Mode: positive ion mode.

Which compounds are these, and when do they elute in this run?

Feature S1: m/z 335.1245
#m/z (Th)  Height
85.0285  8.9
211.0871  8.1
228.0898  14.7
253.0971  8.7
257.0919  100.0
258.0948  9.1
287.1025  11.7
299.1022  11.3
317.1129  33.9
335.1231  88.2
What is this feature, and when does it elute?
Ion C16H19N2O6+, likely [M+H]+ of C16H18N2O6; structure open. Confidence 0.94. tR 0.6 min.
Annotated peaks: m/z 335.1231 C16H19N2O6+ precursor; m/z 317.1129 C16H17N2O5+ loss of H2O; m/z 299.1022 C16H15N2O4+ loss of 2 H2O; m/z 287.1025 C15H15N2O4+ loss of CH4O2; m/z 257.0919 C14H13N2O3+ loss of C2H6O3; m/z 253.0971 C15H13N2O2+ loss of CH6O4; m/z 228.0898 C13H12N2O2+•; m/z 211.0871 C13H11N2O+; m/z 85.0285 C4H5O2+

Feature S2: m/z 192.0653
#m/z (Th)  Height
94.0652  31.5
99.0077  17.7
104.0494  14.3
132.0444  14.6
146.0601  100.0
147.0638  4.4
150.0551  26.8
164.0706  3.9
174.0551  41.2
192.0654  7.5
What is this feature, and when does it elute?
Ion formula C10H10NO3+; adduct and structure open. Possibly formed in the source. Confidence 1.00. tR 0.5 min.
Annotated peaks: m/z 192.0654 C10H10NO3+ precursor; m/z 174.0551 C10H8NO2+ loss of H2O; m/z 150.0551 C8H8NO2+ loss of C2H2O; m/z 146.0601 C9H8NO+ loss of CH2O2; m/z 132.0444 C8H6NO+ loss of C2H4O2; m/z 104.0494 C7H6N+ loss of C3H4O3; m/z 99.0077 C4H3O3+ loss of C6H7N; m/z 94.0652 C6H8N+ loss of C4H2O3

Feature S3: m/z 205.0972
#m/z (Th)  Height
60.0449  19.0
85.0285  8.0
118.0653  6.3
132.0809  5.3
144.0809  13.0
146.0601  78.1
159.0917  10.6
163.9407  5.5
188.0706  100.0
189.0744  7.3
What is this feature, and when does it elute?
C11H12N2O2, seen as [M+H]+. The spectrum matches Tryptophan, NC(Cc1c[nH]c2ccccc12)C(=O)O (MSI level 2). Alternative with the same formula: O=C(O)CNCc1c[nH]c2ccccc12. tR 0.7 min.
Annotated peaks: m/z 188.0706 C11H10NO2+ loss of NH3; m/z 159.0917 C10H11N2+ loss of CH2O2; m/z 146.0601 C9H8NO+ loss of C2H5NO; m/z 144.0809 C10H10N+ loss of CH3NO2; m/z 132.0809 C9H10N+ loss of C2H3NO2; m/z 118.0653 C8H8N+ loss of C3H5NO2

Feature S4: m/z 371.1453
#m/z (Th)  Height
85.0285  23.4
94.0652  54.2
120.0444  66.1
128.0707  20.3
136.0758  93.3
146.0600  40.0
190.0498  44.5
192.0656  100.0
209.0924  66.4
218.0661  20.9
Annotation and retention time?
Ion C16H23N2O8+, likely [M+H]+ of C16H22N2O8; structure open. Confidence 0.99. tR 0.6 min.
Possible structures for C16H22N2O8 [M+H]+ (probability): NC(CC(=O)c1ccccc1NC1OC(CO)C(O)C(O)C1O)C(=O)O, p=19%; Nc1ccccc1C(=O)CC(NC1OC(CO)C(O)C(O)C1O)C(=O)O (in silico), p=9%; Nc1ccccc1C(=O)CC(NCC(=O)C(O)C(O)C(O)CO)C(=O)O (in silico), p=3%; not listed, p=69%
Annotated peaks: m/z 218.0661 C8H12NO6+; m/z 209.0924 C10H13N2O3+; m/z 192.0656 C10H10NO3+; m/z 190.0498 C10H8NO3+; m/z 146.0600 C9H8NO+; m/z 136.0758 C8H10NO+; m/z 128.0707 C6H10NO2+; m/z 120.0444 C7H6NO+; m/z 94.0652 C6H8N+; m/z 85.0285 C4H5O2+

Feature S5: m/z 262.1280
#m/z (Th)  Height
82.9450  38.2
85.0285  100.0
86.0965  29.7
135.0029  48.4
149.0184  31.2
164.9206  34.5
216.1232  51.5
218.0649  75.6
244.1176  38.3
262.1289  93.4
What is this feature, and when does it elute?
acylcarnitine; CAR 4:1;O2; C11H19NO6; [M+H]+. tR 0.3 min.
Annotated peaks: m/z 262.1289 C11H20NO6+ precursor; m/z 244.1176 C11H18NO5+ loss of H2O; m/z 216.1232 C10H18NO4+ loss of CH2O2; m/z 86.0965 C5H12N+; m/z 85.0285 C4H5O2+

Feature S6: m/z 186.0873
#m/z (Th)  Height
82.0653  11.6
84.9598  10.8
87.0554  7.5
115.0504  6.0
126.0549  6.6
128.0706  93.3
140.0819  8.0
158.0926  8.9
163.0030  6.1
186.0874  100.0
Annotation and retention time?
Ion formula C7H12N3O3+; adduct and structure open. Confidence 0.97. tR 0.3 min.
Annotated peaks: m/z 186.0874 C7H12N3O3+ precursor; m/z 158.0926 C6H12N3O2+ loss of CO; m/z 140.0819 C6H10N3O+ loss of CH2O2; m/z 128.0706 C6H10NO2+ loss of CH2N2O; m/z 126.0549 C6H8NO2+ loss of CH4N2O; m/z 115.0504 C4H7N2O2+ loss of C3H5NO; m/z 87.0554 C3H7N2O+ loss of C4H5NO2; m/z 82.0653 C5H8N+

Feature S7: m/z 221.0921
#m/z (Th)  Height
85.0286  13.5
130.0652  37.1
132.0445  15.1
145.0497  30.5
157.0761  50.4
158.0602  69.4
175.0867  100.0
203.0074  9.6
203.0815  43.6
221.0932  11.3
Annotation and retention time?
Ion C11H13N2O3+, likely [M+H]+ of C11H12N2O3; structure open. Confidence 0.97. tR 0.4 min.
Possible structures for C11H12N2O3 [M+H]+ (probability): Oxindolylalanine, NC(CC1C(=O)Nc2ccccc21)C(=O)O, p=33%; O=C(O)C1CC2(O)c3ccccc3NC2N1, p=12%; O=CC1CC2(O)c3ccccc3NC2(O)N1, p=5%; not listed, p=50%
Annotated peaks: m/z 221.0932 C11H13N2O3+ precursor; m/z 203.0815 C11H11N2O2+ loss of H2O; m/z 175.0867 C10H11N2O+ loss of CH2O2; m/z 158.0602 C10H8NO+ loss of CH5NO2; m/z 157.0761 C10H9N2+ loss of CH2O2 + H2O; m/z 132.0445 C8H6NO+ loss of C3H7NO2; m/z 130.0652 C9H8N+ loss of C2H5NO3; m/z 85.0286 C4H5O2+

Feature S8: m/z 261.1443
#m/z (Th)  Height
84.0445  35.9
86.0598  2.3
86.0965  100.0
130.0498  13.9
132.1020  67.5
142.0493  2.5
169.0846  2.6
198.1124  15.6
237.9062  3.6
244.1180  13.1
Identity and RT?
C11H20N2O5, seen as [M+H]+. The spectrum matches gamma-Glutamylleucine, NC(CCC(=O)NC(CC(C)C)C(=O)O)C(=O)O (MSI level 2). Isomers are not excluded. tR 1.0 min.
Annotated peaks: m/z 244.1180 C11H18NO5+ loss of NH3; m/z 198.1124 C10H16NO3+ loss of CH5NO2; m/z 142.0493 C6H8NO3+; m/z 132.1020 C6H14NO2+; m/z 130.0498 C5H8NO3+; m/z 86.0965 C5H12N+; m/z 86.0598 C4H8NO+; m/z 84.0445 C4H6NO+

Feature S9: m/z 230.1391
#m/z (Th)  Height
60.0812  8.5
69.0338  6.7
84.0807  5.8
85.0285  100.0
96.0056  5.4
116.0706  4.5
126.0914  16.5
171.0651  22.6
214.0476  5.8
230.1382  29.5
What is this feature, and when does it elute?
Level 3: CAR 4:1 | C11H19NO4 | [M+H]+. tR 0.5 min.
Annotated peaks: m/z 230.1382 C11H20NO4+ precursor; m/z 171.0651 C8H11O4+ loss of C3H9N; m/z 126.0914 C7H12NO+; m/z 116.0706 C5H10NO2+; m/z 85.0285 C4H5O2+; m/z 84.0807 C5H10N+; m/z 69.0338 C4H5O+; m/z 60.0812 C3H10N+

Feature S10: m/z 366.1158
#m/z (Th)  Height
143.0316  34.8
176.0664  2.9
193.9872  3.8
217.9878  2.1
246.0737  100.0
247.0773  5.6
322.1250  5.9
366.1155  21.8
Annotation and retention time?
Ion C15H21NNaO8+, likely [M+Na]+ of C15H21NO8; structure open. Likely class: Carboxylic acids and derivatives. Confidence 0.99. tR 0.4 min.
Possible structures for C15H21NO8 [M+Na]+ (probability): O=CC(NC(Cc1ccc(O)cc1)C(=O)O)C(O)C(O)C(O)CO (in silico), p=9%; N-(1-deoxy-fructopyranos-1-yl)-tyrosine betaine, O=C(O)C(Cc1ccc(O)cc1)NCC1(O)OCC(O)C(O)C1O, p=7%; O=C(O)C(Cc1ccc(O)cc1)N=CC(O)C(O)C(O)C(O)CO (in silico), p=3%; not listed, p=81%
Annotated peaks: m/z 366.1155 C15H21NNaO8+ precursor; m/z 246.0737 C11H13NNaO4+; m/z 143.0316 C4H8NaO4+

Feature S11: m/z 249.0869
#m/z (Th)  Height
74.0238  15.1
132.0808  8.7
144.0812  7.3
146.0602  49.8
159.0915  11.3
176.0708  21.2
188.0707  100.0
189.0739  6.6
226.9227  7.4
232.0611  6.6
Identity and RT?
Ion C12H13N2O4+, likely [M+H]+ of C12H12N2O4; structure open. Confidence 0.97. tR 1.0 min.
Possible structures for C12H12N2O4 [M+H]+ (probability): 3-(2-amino-2-carboxyethyl)indole-1-carboxylic acid, NC(Cc1cn(C(=O)O)c2ccccc12)C(=O)O, p=35%; 2-(carboxyamino)-3-(1H-indol-3-yl)propanoic acid, O=C(O)NC(Cc1c[nH]c2ccccc12)C(=O)O, p=14%; not listed, p=51%
Annotated peaks: m/z 232.0611 C12H10NO4+ loss of NH3; m/z 188.0707 C11H10NO2+ loss of CH3NO2; m/z 176.0708 C10H10NO2+ loss of C2H3NO2; m/z 159.0915 C10H11N2+ loss of C2H2O4; m/z 146.0602 C9H8NO+; m/z 144.0812 C10H10N+; m/z 132.0808 C9H10N+; m/z 74.0238 C2H4NO2+

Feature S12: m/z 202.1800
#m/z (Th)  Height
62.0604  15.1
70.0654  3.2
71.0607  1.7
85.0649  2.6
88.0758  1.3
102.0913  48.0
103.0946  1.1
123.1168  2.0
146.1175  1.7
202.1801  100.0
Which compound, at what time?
[M+H]+ of 4-Hydroxy-1-(2-hydroxyethyl)-2,2,6,6-tetramethylpiperidine (C11H23NO2); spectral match. CC1(C)CC(O)CC(C)(C)N1CCO. tR 0.4 min.
Annotated peaks: m/z 202.1801 C11H24NO2+ precursor; m/z 146.1175 C7H16NO2+ loss of C4H8; m/z 123.1168 C9H15+ loss of C2H9NO2; m/z 102.0913 C5H12NO+; m/z 88.0758 C4H10NO+; m/z 85.0649 C5H9O+; m/z 62.0604 C2H8NO+

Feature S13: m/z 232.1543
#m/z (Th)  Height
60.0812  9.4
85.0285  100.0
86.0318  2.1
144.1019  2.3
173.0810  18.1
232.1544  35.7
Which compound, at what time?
CAR 4:0, C11H22NO4, [M]+ (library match). The spectrum gives chain length, not branching or attachment site. Belongs to acylcarnitine. tR 0.6 min.
Annotated peaks: m/z 232.1544 C11H22NO4+ precursor; m/z 173.0810 C8H13O4+ loss of C3H9N; m/z 144.1019 C7H14NO2+ loss of C4H8O2; m/z 85.0285 C4H5O2+; m/z 60.0812 C3H10N+

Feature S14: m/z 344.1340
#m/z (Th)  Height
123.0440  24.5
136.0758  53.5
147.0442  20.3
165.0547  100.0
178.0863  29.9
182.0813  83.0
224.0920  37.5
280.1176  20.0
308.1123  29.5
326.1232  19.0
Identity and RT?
Ion formula C15H22NO8+; adduct and structure open. Confidence 1.00. tR 0.4 min.
Annotated peaks: m/z 326.1232 C15H20NO7+ loss of H2O; m/z 308.1123 C15H18NO6+ loss of 2 H2O; m/z 280.1176 C14H18NO5+ loss of CH2O2 + H2O; m/z 224.0920 C11H14NO4+; m/z 182.0813 C9H12NO3+; m/z 178.0863 C10H12NO2+; m/z 165.0547 C9H9O3+; m/z 147.0442 C9H7O2+; m/z 136.0758 C8H10NO+; m/z 123.0440 C7H7O2+

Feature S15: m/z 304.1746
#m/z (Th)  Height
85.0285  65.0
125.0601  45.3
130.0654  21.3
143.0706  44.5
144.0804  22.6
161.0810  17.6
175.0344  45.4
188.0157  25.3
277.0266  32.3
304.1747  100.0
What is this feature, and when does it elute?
acylcarnitine; CAR 7:1;O2; C14H25NO6; [M+H]+. tR 1.0 min.
Annotated peaks: m/z 304.1747 C14H26NO6+ precursor; m/z 161.0810 C7H13O4+; m/z 144.0804 C10H10N+; m/z 143.0706 C7H11O3+; m/z 130.0654 C9H8N+; m/z 125.0601 C7H9O2+; m/z 85.0285 C4H5O2+

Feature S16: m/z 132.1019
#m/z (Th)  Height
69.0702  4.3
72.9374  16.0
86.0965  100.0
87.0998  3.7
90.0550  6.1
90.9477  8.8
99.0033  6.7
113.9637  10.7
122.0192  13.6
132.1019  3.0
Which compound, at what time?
Ion C6H14NO2+, likely [M+H]+ of C6H13NO2; structure open. Likely class: Carboxylic acids and derivatives. Confidence 0.98. tR 0.7 min.
Possible structures for C6H13NO2 [M+H]+ (probability): Leucine, CC(C)CC(N)C(=O)O, p=29%; Isoleucine, CCC(C)C(N)C(=O)O, p=12%; Norleucine, CCCCC(N)C(=O)O, p=5%; not listed, p=54%
Annotated peaks: m/z 132.1019 C6H14NO2+ precursor; m/z 90.0550 C3H8NO2+ loss of C3H6; m/z 86.0965 C5H12N+ loss of CH2O2; m/z 69.0702 C5H9+ loss of CH5NO2

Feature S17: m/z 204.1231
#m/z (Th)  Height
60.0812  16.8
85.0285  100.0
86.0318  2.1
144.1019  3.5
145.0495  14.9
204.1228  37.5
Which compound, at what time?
Ion formula C9H18NO4+; adduct and structure open. Likely class: Carboxylic acids and derivatives. Confidence 1.00. tR 0.3 min.
Annotated peaks: m/z 204.1228 C9H18NO4+ precursor; m/z 145.0495 C6H9O4+ loss of C3H9N; m/z 85.0285 C4H5O2+; m/z 60.0812 C3H10N+

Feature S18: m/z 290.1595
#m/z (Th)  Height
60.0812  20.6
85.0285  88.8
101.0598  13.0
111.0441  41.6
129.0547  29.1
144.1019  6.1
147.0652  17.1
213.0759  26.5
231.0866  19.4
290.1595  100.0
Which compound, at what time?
Lipid CAR 6:1;O2 (C13H23NO6, [M+H]+), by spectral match. tR 0.5 min.
Annotated peaks: m/z 290.1595 C13H24NO6+ precursor; m/z 231.0866 C10H15O6+ loss of C3H9N; m/z 213.0759 C10H13O5+ loss of C3H11NO; m/z 144.1019 C7H14NO2+; m/z 129.0547 C6H9O3+; m/z 111.0441 C6H7O2+; m/z 101.0598 C5H9O2+; m/z 85.0285 C4H5O2+; m/z 60.0812 C3H10N+

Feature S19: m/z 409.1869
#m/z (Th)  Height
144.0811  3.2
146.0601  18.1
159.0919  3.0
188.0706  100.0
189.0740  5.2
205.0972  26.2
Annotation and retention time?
Ion formula C22H25N4O4+; adduct and structure open. Likely class: Indoles and derivatives. Confidence 0.99. tR 0.8 min.
Possible structures for C11H12N2O2 [2M+H]+ (probability): Tryptophan, NC(Cc1c[nH]c2ccccc12)C(=O)O, p=30%; not listed, p=70%
Annotated peaks: m/z 205.0972 C11H13N2O2+; m/z 188.0706 C11H10NO2+; m/z 146.0601 C9H8NO+

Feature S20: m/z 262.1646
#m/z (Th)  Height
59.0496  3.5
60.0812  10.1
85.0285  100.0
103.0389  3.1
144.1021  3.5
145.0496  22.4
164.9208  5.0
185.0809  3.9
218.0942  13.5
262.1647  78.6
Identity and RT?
acylcarnitine; CAR 5:0;O; C12H23NO5; [M+H]+. tR 0.4 min.
Annotated peaks: m/z 262.1647 C12H24NO5+ precursor; m/z 145.0496 C6H9O4+; m/z 85.0285 C4H5O2+; m/z 60.0812 C3H10N+

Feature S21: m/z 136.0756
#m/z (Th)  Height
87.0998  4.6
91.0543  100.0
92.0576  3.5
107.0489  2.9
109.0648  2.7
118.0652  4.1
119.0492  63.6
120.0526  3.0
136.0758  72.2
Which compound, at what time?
Ion formula C8H10NO+; adduct and structure open. Confidence 1.00. tR 0.4 min.
Annotated peaks: m/z 136.0758 C8H10NO+ precursor; m/z 119.0492 C8H7O+ loss of NH3; m/z 118.0652 C8H8N+ loss of H2O; m/z 91.0543 C7H7+ loss of CH3NO

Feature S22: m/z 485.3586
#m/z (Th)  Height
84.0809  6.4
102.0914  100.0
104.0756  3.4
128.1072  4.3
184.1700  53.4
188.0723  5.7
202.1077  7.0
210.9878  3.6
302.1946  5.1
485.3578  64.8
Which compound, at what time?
Ion C26H49N2O6+, likely [M+H]+ of C26H48N2O6; structure open. Confidence 0.97. tR 0.9 min.
Possible structures for C26H48N2O6 [M+H]+ (probability): CC1(C)CC(OC(=O)CCC(=O)OC2CC(C)(C)N(CCO)C(C)(C)C2)CC(C)(C)N1CCO, p=49%; CCON1C(C)(C)CC(OC(=O)CCC(=O)OC2CC(C)(C)N(OCC)C(C)(C)C2)CC1(C)C, p=5%; not listed, p=46%
Annotated peaks: m/z 485.3578 C26H49N2O6+ precursor; m/z 202.1077 C9H16NO4+; m/z 184.1700 C11H22NO+; m/z 128.1072 C7H14NO+; m/z 102.0914 C5H12NO+; m/z 84.0809 C5H10N+

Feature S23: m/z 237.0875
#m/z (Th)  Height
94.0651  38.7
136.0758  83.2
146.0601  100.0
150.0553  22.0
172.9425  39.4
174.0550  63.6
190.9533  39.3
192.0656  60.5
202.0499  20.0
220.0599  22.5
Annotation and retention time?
Tentative: Formylkynurenine (C11H12N2O4, [M+H]+), NC(CC(=O)c1ccccc1NC=O)C(=O)O, or a close isomer. tR 0.5 min.
Annotated peaks: m/z 220.0599 C11H10NO4+ loss of NH3; m/z 202.0499 C11H8NO3+ loss of H2O + NH3; m/z 192.0656 C10H10NO3+ loss of CH3NO; m/z 174.0550 C10H8NO2+ loss of CH5NO2; m/z 150.0553 C8H8NO2+ loss of C3H5NO2; m/z 146.0601 C9H8NO+ loss of C2H5NO3; m/z 136.0758 C8H10NO+; m/z 94.0651 C6H8N+

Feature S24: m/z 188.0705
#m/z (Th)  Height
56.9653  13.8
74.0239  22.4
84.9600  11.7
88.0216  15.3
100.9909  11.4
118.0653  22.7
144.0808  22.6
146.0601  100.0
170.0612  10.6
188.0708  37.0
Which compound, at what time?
Ion formula C11H10NO2+; adduct and structure open. Confidence 1.00. tR 0.7 min.
Annotated peaks: m/z 188.0708 C11H10NO2+ precursor; m/z 146.0601 C9H8NO+ loss of C2H2O; m/z 144.0808 C10H10N+ loss of CO2; m/z 118.0653 C8H8N+ loss of C3H2O2; m/z 74.0239 C2H4NO2+

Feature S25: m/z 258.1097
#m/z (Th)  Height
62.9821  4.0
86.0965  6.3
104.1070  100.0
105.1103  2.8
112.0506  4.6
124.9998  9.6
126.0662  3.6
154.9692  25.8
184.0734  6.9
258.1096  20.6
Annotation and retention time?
Ion formula C8H21NO6P+; adduct and structure open. Likely class: Glycerophospholipids. Confidence 1.00. tR 0.3 min.
Annotated peaks: m/z 258.1096 C8H21NO6P+ precursor; m/z 184.0734 C5H15NO4P+ loss of C3H6O2; m/z 124.9998 C2H6O4P+; m/z 104.1070 C5H14NO+; m/z 86.0965 C5H12N+

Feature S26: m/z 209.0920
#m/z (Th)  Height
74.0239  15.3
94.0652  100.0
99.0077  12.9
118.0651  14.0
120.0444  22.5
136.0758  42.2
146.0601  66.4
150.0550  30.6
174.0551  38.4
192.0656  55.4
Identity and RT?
Level 2: Kynurenine | C10H12N2O3 | [M+H]+ | Nc1ccccc1C(=O)CC(N)C(=O)O. tR 0.5 min.
Annotated peaks: m/z 192.0656 C10H10NO3+ loss of NH3; m/z 174.0551 C10H8NO2+ loss of H2O + NH3; m/z 150.0550 C8H8NO2+ loss of C2H5NO; m/z 146.0601 C9H8NO+ loss of CH5NO2; m/z 136.0758 C8H10NO+ loss of C2H3NO2; m/z 120.0444 C7H6NO+ loss of C3H7NO2; m/z 118.0651 C8H8N+ loss of C2H5NO3; m/z 99.0077 C4H3O3+; m/z 94.0652 C6H8N+; m/z 74.0239 C2H4NO2+

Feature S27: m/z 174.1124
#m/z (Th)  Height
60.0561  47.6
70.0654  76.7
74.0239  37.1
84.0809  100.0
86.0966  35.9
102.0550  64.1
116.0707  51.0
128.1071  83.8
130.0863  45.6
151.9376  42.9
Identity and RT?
Ion C8H16NO3+, likely [M+H]+ of C8H15NO3; structure open. Likely class: Carboxylic acids and derivatives. Confidence 0.77. tR 0.5 min.
Annotated peaks: m/z 130.0863 C6H12NO2+ loss of C2H4O; m/z 128.1071 C7H14NO+ loss of CH2O2; m/z 116.0707 C5H10NO2+ loss of C3H6O; m/z 102.0550 C4H8NO2+ loss of C4H8O; m/z 86.0966 C5H12N+ loss of C3H4O3; m/z 84.0809 C5H10N+ loss of C3H6O3; m/z 74.0239 C2H4NO2+; m/z 70.0654 C4H8N+

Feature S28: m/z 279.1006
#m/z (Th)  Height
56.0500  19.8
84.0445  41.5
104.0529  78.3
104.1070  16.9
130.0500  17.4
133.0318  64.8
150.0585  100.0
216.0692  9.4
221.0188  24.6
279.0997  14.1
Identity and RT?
Neutral formula C10H18N2O5S ([M+H]+); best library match gamma-Glutamylmethionine, SMILES CSCCC(NC(=O)CCC(N)C(=O)O)C(=O)O. Compound class: Organic acids and derivatives > Carboxylic acids and derivatives. tR 0.5 min.
Annotated peaks: m/z 279.0997 C10H19N2O5S+ precursor; m/z 216.0692 C9H14NO3S+ loss of CH5NO2; m/z 150.0585 C5H12NO2S+; m/z 133.0318 C5H9O2S+; m/z 130.0500 C5H8NO3+; m/z 104.0529 C4H10NS+; m/z 84.0445 C4H6NO+; m/z 56.0500 C3H6N+
